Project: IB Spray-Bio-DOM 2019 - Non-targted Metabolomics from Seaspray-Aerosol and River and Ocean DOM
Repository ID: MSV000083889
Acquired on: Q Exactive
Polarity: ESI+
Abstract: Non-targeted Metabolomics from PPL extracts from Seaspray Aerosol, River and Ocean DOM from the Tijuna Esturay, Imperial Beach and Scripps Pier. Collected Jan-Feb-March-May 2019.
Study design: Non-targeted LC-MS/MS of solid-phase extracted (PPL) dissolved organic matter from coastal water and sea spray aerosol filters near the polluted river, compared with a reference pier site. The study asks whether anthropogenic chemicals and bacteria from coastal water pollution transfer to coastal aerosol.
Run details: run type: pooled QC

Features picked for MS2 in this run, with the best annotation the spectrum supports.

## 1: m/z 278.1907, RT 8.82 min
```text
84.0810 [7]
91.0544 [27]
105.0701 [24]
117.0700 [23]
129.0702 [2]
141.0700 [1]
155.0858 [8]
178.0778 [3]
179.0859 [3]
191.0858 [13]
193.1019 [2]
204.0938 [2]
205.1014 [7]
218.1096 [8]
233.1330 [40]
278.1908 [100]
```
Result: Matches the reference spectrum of Amitriptyline. Formula C20H23N, ion [M+H]+, structure CN(C)CCC=C1c2ccccc2CCc2ccccc21.
Peak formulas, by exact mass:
m/z 84.0810 C5H10N+ (loss of C15H14)
m/z 91.0544 C7H7+ benzyl/tropylium
m/z 105.0701 C8H9+ (loss of C12H15N)
m/z 117.0700 C9H9+ (loss of C11H15N)
m/z 129.0702 C10H9+ (loss of C10H15N)
m/z 141.0700 C11H9+ (loss of C9H15N)
m/z 155.0858 C12H11+ (loss of C8H13N)
m/z 179.0859 C14H11+ (loss of C6H13N)
m/z 191.0858 C15H11+ (loss of C5H13N)
m/z 193.1019 C15H13+ (loss of C5H11N)
m/z 205.1014 C16H13+ (loss of C4H11N)
m/z 218.1096 C17H14+•
m/z 233.1330 C18H17+ (loss of C2H7N)
m/z 278.1908 C20H24N+ (precursor)

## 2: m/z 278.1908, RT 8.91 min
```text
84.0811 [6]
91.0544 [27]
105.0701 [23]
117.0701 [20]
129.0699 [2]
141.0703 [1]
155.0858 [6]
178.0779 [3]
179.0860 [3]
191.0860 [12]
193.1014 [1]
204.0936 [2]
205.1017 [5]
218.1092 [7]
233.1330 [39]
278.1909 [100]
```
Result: C20H23N, seen as [M+H]+. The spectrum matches Amitriptyline, CN(C)CCC=C1c2ccccc2CCc2ccccc21 (MSI level 2).
Peak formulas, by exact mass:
m/z 84.0811 C5H10N+ (loss of C15H14)
m/z 91.0544 C7H7+ benzyl/tropylium
m/z 105.0701 C8H9+ (loss of C12H15N)
m/z 117.0701 C9H9+ (loss of C11H15N)
m/z 129.0699 C10H9+ (loss of C10H15N)
m/z 141.0703 C11H9+ (loss of C9H15N)
m/z 155.0858 C12H11+ (loss of C8H13N)
m/z 179.0860 C14H11+ (loss of C6H13N)
m/z 191.0860 C15H11+ (loss of C5H13N)
m/z 193.1014 C15H13+ (loss of C5H11N)
m/z 205.1017 C16H13+ (loss of C4H11N)
m/z 218.1092 C17H14+•
m/z 233.1330 C18H17+ (loss of C2H7N)
m/z 278.1909 C20H24N+ (precursor)

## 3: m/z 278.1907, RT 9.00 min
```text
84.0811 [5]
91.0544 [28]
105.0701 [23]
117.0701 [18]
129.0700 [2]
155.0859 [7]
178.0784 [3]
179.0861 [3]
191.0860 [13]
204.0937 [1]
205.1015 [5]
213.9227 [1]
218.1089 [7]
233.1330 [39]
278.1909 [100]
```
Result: C20H23N, seen as [M+H]+. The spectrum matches Amitriptyline, CN(C)CCC=C1c2ccccc2CCc2ccccc21 (MSI level 2).
Peak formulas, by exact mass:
m/z 84.0811 C5H10N+ (loss of C15H14)
m/z 91.0544 C7H7+ benzyl/tropylium
m/z 105.0701 C8H9+ (loss of C12H15N)
m/z 117.0701 C9H9+ (loss of C11H15N)
m/z 129.0700 C10H9+ (loss of C10H15N)
m/z 155.0859 C12H11+ (loss of C8H13N)
m/z 179.0861 C14H11+ (loss of C6H13N)
m/z 191.0860 C15H11+ (loss of C5H13N)
m/z 205.1015 C16H13+ (loss of C4H11N)
m/z 218.1089 C17H14+•
m/z 233.1330 C18H17+ (loss of C2H7N)
m/z 278.1909 C20H24N+ (precursor)

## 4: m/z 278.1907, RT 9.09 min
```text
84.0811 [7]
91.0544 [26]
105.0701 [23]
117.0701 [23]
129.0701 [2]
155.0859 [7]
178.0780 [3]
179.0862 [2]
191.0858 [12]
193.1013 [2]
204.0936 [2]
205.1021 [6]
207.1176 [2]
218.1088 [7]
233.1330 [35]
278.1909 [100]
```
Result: [M+H]+ of Amitriptyline (C20H23N); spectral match. CN(C)CCC=C1c2ccccc2CCc2ccccc21.
Peak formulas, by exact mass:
m/z 84.0811 C5H10N+ (loss of C15H14)
m/z 91.0544 C7H7+ benzyl/tropylium
m/z 105.0701 C8H9+ (loss of C12H15N)
m/z 117.0701 C9H9+ (loss of C11H15N)
m/z 129.0701 C10H9+ (loss of C10H15N)
m/z 155.0859 C12H11+ (loss of C8H13N)
m/z 179.0862 C14H11+ (loss of C6H13N)
m/z 191.0858 C15H11+ (loss of C5H13N)
m/z 193.1013 C15H13+ (loss of C5H11N)
m/z 205.1021 C16H13+ (loss of C4H11N)
m/z 207.1176 C16H15+ (loss of C4H9N)
m/z 218.1088 C17H14+•
m/z 233.1330 C18H17+ (loss of C2H7N)
m/z 278.1909 C20H24N+ (precursor)

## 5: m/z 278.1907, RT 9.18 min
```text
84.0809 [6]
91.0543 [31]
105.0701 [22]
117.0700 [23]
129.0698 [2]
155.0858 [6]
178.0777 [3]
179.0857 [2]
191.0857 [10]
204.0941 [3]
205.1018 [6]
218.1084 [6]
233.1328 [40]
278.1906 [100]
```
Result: Amitriptyline, C20H23N, [M+H]+, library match (level 2). SMILES C1Cc2ccccc2C(=CCCN(C)C)c2ccccc21 A positional isomer or stereoisomer could give the same spectrum.
Peak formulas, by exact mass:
m/z 84.0809 C5H10N+ (loss of C15H14)
m/z 91.0543 C7H7+ benzyl/tropylium
m/z 105.0701 C8H9+ (loss of C12H15N)
m/z 117.0700 C9H9+ (loss of C11H15N)
m/z 129.0698 C10H9+ (loss of C10H15N)
m/z 155.0858 C12H11+ (loss of C8H13N)
m/z 179.0857 C14H11+ (loss of C6H13N)
m/z 191.0857 C15H11+ (loss of C5H13N)
m/z 205.1018 C16H13+ (loss of C4H11N)
m/z 218.1084 C17H14+•
m/z 233.1328 C18H17+ (loss of C2H7N)
m/z 278.1906 C20H24N+ (precursor)

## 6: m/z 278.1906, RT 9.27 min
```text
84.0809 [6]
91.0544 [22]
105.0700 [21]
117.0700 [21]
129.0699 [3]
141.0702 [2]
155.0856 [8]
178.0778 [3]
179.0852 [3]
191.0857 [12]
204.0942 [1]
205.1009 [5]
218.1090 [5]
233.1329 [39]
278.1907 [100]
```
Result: Neutral formula C20H23N ([M+H]+); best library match Amitriptyline, SMILES CN(C)CCC=C1c2ccccc2CCc2ccccc21.
Peak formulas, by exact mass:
m/z 84.0809 C5H10N+ (loss of C15H14)
m/z 91.0544 C7H7+ benzyl/tropylium
m/z 105.0700 C8H9+ (loss of C12H15N)
m/z 117.0700 C9H9+ (loss of C11H15N)
m/z 129.0699 C10H9+ (loss of C10H15N)
m/z 141.0702 C11H9+ (loss of C9H15N)
m/z 155.0856 C12H11+ (loss of C8H13N)
m/z 179.0852 C14H11+ (loss of C6H13N)
m/z 191.0857 C15H11+ (loss of C5H13N)
m/z 205.1009 C16H13+ (loss of C4H11N)
m/z 218.1090 C17H14+•
m/z 233.1329 C18H17+ (loss of C2H7N)
m/z 278.1907 C20H24N+ (precursor)

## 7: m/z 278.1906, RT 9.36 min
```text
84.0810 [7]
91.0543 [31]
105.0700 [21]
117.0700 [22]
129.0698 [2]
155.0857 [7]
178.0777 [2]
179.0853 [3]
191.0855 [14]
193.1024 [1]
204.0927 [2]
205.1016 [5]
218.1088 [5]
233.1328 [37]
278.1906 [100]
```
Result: C20H23N, seen as [M+H]+. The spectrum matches Amitriptyline, CN(C)CCC=C1c2ccccc2CCc2ccccc21 (MSI level 2).
Peak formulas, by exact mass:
m/z 84.0810 C5H10N+ (loss of C15H14)
m/z 91.0543 C7H7+ benzyl/tropylium
m/z 105.0700 C8H9+ (loss of C12H15N)
m/z 117.0700 C9H9+ (loss of C11H15N)
m/z 129.0698 C10H9+ (loss of C10H15N)
m/z 155.0857 C12H11+ (loss of C8H13N)
m/z 179.0853 C14H11+ (loss of C6H13N)
m/z 191.0855 C15H11+ (loss of C5H13N)
m/z 193.1024 C15H13+ (loss of C5H11N)
m/z 205.1016 C16H13+ (loss of C4H11N)
m/z 218.1088 C17H14+•
m/z 233.1328 C18H17+ (loss of C2H7N)
m/z 278.1906 C20H24N+ (precursor)

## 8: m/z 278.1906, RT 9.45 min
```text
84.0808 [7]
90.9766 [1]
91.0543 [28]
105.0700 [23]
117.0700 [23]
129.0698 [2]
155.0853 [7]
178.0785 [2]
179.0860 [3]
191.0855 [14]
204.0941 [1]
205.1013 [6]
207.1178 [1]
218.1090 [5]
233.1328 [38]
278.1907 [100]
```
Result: Level 2: Amitriptyline | C20H23N | [M+H]+ | CN(C)CCC=C1c2ccccc2CCc2ccccc21.
Peak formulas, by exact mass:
m/z 84.0808 C5H10N+ (loss of C15H14)
m/z 91.0543 C7H7+ benzyl/tropylium
m/z 105.0700 C8H9+ (loss of C12H15N)
m/z 117.0700 C9H9+ (loss of C11H15N)
m/z 129.0698 C10H9+ (loss of C10H15N)
m/z 155.0853 C12H11+ (loss of C8H13N)
m/z 179.0860 C14H11+ (loss of C6H13N)
m/z 191.0855 C15H11+ (loss of C5H13N)
m/z 205.1013 C16H13+ (loss of C4H11N)
m/z 207.1178 C16H15+ (loss of C4H9N)
m/z 218.1090 C17H14+•
m/z 233.1328 C18H17+ (loss of C2H7N)
m/z 278.1907 C20H24N+ (precursor)

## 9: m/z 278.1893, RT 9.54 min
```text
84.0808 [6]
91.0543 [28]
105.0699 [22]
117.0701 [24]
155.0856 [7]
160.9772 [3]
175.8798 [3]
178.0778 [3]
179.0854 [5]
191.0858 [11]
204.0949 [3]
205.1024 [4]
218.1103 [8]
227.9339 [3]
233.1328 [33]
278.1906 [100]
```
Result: Ion formula C20H24N+; adduct and structure open. Class: Dibenzocycloheptenes. Estimated probability 1.00.
Peak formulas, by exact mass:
m/z 84.0808 C5H10N+ (loss of C15H14)
m/z 91.0543 C7H7+ (loss of C13H17N)
m/z 105.0699 C8H9+ (loss of C12H15N)
m/z 117.0701 C9H9+ (loss of C11H15N)
m/z 155.0856 C12H11+ (loss of C8H13N)
m/z 178.0778 C14H10+•
m/z 179.0854 C14H11+ (loss of C6H13N)
m/z 191.0858 C15H11+ (loss of C5H13N)
m/z 205.1024 C16H13+ (loss of C4H11N)
m/z 233.1328 C18H17+ (loss of C2H7N)
m/z 278.1906 C20H24N+ (precursor)

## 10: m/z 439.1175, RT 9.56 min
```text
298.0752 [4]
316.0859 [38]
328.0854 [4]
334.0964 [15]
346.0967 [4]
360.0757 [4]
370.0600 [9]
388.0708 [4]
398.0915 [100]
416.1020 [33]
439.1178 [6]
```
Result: Unassigned.

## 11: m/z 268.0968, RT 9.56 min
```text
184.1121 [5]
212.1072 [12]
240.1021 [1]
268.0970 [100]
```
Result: Ion formula C16H14NO3+; adduct and structure open. Class: Coumarins and derivatives. Estimated probability 1.00.
Possible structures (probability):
Coumarin 343, O=C(O)c1cc2cc3c4c(c2oc1=O)CCCN4CCC3 as [M+H-H2O]+, p=30%
Cc1cc(=O)oc2c1c(=O)n1c3c(cccc23)CCC1 as [M+H]+, p=4%
something else, p=66%
Peak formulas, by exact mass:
m/z 184.1121 C13H14N+ (loss of C3O3)
m/z 212.1072 C14H14NO+ (loss of C2O2)
m/z 240.1021 C15H14NO2+ (loss of CO)
m/z 268.0970 C16H14NO3+ (precursor)

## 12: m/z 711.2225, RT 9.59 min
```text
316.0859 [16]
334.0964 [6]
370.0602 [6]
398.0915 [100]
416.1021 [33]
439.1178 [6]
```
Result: No annotation.

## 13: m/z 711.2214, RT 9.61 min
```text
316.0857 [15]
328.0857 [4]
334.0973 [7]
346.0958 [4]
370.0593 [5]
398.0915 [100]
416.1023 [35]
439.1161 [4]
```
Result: Unknown.

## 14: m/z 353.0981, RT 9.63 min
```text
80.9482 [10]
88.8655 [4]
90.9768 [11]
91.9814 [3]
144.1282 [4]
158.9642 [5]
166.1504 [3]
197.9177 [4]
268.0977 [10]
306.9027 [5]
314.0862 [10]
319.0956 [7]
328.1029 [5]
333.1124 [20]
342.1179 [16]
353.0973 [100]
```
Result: Not annotated.

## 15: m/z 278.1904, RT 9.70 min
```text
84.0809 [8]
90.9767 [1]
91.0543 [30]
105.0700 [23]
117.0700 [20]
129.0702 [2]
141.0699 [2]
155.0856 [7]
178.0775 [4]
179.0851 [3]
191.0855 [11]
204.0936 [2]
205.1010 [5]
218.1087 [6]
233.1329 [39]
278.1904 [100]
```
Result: Putatively Amitriptyline (C20H23N, [M+H]+): CN(C)CCC=C1c2ccccc2CCc2ccccc21 Isomers are not excluded.
Peak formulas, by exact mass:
m/z 84.0809 C5H10N+ (loss of C15H14)
m/z 91.0543 C7H7+ benzyl/tropylium
m/z 105.0700 C8H9+ (loss of C12H15N)
m/z 117.0700 C9H9+ (loss of C11H15N)
m/z 129.0702 C10H9+ (loss of C10H15N)
m/z 141.0699 C11H9+ (loss of C9H15N)
m/z 155.0856 C12H11+ (loss of C8H13N)
m/z 178.0775 C14H10+•
m/z 179.0851 C14H11+ (loss of C6H13N)
m/z 191.0855 C15H11+ (loss of C5H13N)
m/z 205.1010 C16H13+ (loss of C4H11N)
m/z 218.1087 C17H14+•
m/z 233.1329 C18H17+ (loss of C2H7N)
m/z 278.1904 C20H24N+ (precursor)

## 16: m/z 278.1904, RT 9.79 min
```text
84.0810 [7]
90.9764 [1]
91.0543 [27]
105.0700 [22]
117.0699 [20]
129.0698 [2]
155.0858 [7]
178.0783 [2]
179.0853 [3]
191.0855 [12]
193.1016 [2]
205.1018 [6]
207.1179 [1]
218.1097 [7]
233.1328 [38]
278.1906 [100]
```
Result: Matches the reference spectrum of Amitriptyline. Formula C20H23N, ion [M+H]+, structure CN(C)CCC=C1c2ccccc2CCc2ccccc21. A positional isomer or stereoisomer could give the same spectrum.
Peak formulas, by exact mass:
m/z 84.0810 C5H10N+ (loss of C15H14)
m/z 91.0543 C7H7+ benzyl/tropylium
m/z 105.0700 C8H9+ (loss of C12H15N)
m/z 117.0699 C9H9+ (loss of C11H15N)
m/z 129.0698 C10H9+ (loss of C10H15N)
m/z 155.0858 C12H11+ (loss of C8H13N)
m/z 179.0853 C14H11+ (loss of C6H13N)
m/z 191.0855 C15H11+ (loss of C5H13N)
m/z 193.1016 C15H13+ (loss of C5H11N)
m/z 205.1018 C16H13+ (loss of C4H11N)
m/z 207.1179 C16H15+ (loss of C4H9N)
m/z 218.1097 C17H14+•
m/z 233.1328 C18H17+ (loss of C2H7N)
m/z 278.1906 C20H24N+ (precursor)

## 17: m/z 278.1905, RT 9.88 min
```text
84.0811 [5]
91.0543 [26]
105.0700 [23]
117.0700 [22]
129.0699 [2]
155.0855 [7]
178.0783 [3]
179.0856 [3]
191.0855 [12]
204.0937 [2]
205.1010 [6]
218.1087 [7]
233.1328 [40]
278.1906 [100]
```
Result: Neutral formula C20H23N ([M+H]+); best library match Amitriptyline, SMILES CN(C)CCC=C1c2ccccc2CCc2ccccc21.
Peak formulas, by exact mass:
m/z 84.0811 C5H10N+ (loss of C15H14)
m/z 91.0543 C7H7+ benzyl/tropylium
m/z 105.0700 C8H9+ (loss of C12H15N)
m/z 117.0700 C9H9+ (loss of C11H15N)
m/z 129.0699 C10H9+ (loss of C10H15N)
m/z 155.0855 C12H11+ (loss of C8H13N)
m/z 179.0856 C14H11+ (loss of C6H13N)
m/z 191.0855 C15H11+ (loss of C5H13N)
m/z 205.1010 C16H13+ (loss of C4H11N)
m/z 218.1087 C17H14+•
m/z 233.1328 C18H17+ (loss of C2H7N)
m/z 278.1906 C20H24N+ (precursor)

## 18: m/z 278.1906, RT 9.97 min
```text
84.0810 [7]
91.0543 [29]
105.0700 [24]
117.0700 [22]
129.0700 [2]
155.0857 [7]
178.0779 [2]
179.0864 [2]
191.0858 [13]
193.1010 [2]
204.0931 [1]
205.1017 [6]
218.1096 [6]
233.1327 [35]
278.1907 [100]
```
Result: Level 2: Amitriptyline | C20H23N | [M+H]+ | CN(C)CCC=C1c2ccccc2CCc2ccccc21.
Peak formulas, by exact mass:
m/z 84.0810 C5H10N+ (loss of C15H14)
m/z 91.0543 C7H7+ benzyl/tropylium
m/z 105.0700 C8H9+ (loss of C12H15N)
m/z 117.0700 C9H9+ (loss of C11H15N)
m/z 129.0700 C10H9+ (loss of C10H15N)
m/z 155.0857 C12H11+ (loss of C8H13N)
m/z 179.0864 C14H11+ (loss of C6H13N)
m/z 191.0858 C15H11+ (loss of C5H13N)
m/z 193.1010 C15H13+ (loss of C5H11N)
m/z 205.1017 C16H13+ (loss of C4H11N)
m/z 218.1096 C17H14+•
m/z 233.1327 C18H17+ (loss of C2H7N)
m/z 278.1907 C20H24N+ (precursor)

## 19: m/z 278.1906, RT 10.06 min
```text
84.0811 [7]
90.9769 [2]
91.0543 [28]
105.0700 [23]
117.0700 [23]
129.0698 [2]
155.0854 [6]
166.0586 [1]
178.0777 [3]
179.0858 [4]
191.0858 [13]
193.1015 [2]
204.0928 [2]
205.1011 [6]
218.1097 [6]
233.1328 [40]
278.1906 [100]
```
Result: Level 2: Amitriptyline | C20H23N | [M+H]+ | CN(C)CCC=C1c2ccccc2CCc2ccccc21.
Peak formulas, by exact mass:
m/z 84.0811 C5H10N+ (loss of C15H14)
m/z 91.0543 C7H7+ benzyl/tropylium
m/z 105.0700 C8H9+ (loss of C12H15N)
m/z 117.0700 C9H9+ (loss of C11H15N)
m/z 129.0698 C10H9+ (loss of C10H15N)
m/z 155.0854 C12H11+ (loss of C8H13N)
m/z 179.0858 C14H11+ (loss of C6H13N)
m/z 191.0858 C15H11+ (loss of C5H13N)
m/z 193.1015 C15H13+ (loss of C5H11N)
m/z 205.1011 C16H13+ (loss of C4H11N)
m/z 218.1097 C17H14+•
m/z 233.1328 C18H17+ (loss of C2H7N)
m/z 278.1906 C20H24N+ (precursor)

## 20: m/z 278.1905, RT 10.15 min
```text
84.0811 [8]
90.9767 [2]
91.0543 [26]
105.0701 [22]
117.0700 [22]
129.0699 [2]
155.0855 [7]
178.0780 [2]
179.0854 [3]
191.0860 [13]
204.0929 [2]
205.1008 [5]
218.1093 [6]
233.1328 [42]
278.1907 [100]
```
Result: [M+H]+ of Amitriptyline (C20H23N); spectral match. c12ccccc1CCc1ccccc1C2=CCCN(C)C.
Peak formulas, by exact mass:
m/z 84.0811 C5H10N+ (loss of C15H14)
m/z 91.0543 C7H7+ benzyl/tropylium
m/z 105.0701 C8H9+ (loss of C12H15N)
m/z 117.0700 C9H9+ (loss of C11H15N)
m/z 129.0699 C10H9+ (loss of C10H15N)
m/z 155.0855 C12H11+ (loss of C8H13N)
m/z 179.0854 C14H11+ (loss of C6H13N)
m/z 191.0860 C15H11+ (loss of C5H13N)
m/z 205.1008 C16H13+ (loss of C4H11N)
m/z 218.1093 C17H14+•
m/z 233.1328 C18H17+ (loss of C2H7N)
m/z 278.1907 C20H24N+ (precursor)

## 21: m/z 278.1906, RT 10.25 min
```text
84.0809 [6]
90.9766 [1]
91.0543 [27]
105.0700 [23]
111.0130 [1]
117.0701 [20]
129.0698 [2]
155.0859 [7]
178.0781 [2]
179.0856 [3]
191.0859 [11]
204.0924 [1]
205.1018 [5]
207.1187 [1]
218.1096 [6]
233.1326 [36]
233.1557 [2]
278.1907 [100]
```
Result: Level 2: Amitriptyline | C20H23N | [M+H]+ | CN(C)CCC=C1c2ccccc2CCc2ccccc21.
Peak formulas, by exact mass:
m/z 84.0809 C5H10N+ (loss of C15H14)
m/z 91.0543 C7H7+ benzyl/tropylium
m/z 105.0700 C8H9+ (loss of C12H15N)
m/z 117.0701 C9H9+ (loss of C11H15N)
m/z 129.0698 C10H9+ (loss of C10H15N)
m/z 155.0859 C12H11+ (loss of C8H13N)
m/z 179.0856 C14H11+ (loss of C6H13N)
m/z 191.0859 C15H11+ (loss of C5H13N)
m/z 205.1018 C16H13+ (loss of C4H11N)
m/z 218.1096 C17H14+•
m/z 233.1326 C18H17+ (loss of C2H7N)
m/z 278.1907 C20H24N+ (precursor)

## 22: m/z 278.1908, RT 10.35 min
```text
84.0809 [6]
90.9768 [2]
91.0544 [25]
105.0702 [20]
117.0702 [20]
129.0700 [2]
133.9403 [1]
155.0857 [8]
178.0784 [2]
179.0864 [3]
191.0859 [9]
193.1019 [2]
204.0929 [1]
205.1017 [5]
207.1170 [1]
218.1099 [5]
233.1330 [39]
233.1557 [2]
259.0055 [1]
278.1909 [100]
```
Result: Amitriptyline, C20H23N, [M+H]+, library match (level 2). SMILES CN(C)CCC=C1c2ccccc2CCc2ccccc21.
Peak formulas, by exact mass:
m/z 84.0809 C5H10N+ (loss of C15H14)
m/z 91.0544 C7H7+ benzyl/tropylium
m/z 105.0702 C8H9+ (loss of C12H15N)
m/z 117.0702 C9H9+ (loss of C11H15N)
m/z 129.0700 C10H9+ (loss of C10H15N)
m/z 155.0857 C12H11+ (loss of C8H13N)
m/z 179.0864 C14H11+ (loss of C6H13N)
m/z 191.0859 C15H11+ (loss of C5H13N)
m/z 193.1019 C15H13+ (loss of C5H11N)
m/z 205.1017 C16H13+ (loss of C4H11N)
m/z 207.1170 C16H15+ (loss of C4H9N)
m/z 218.1099 C17H14+•
m/z 233.1330 C18H17+ (loss of C2H7N)
m/z 278.1909 C20H24N+ (precursor)
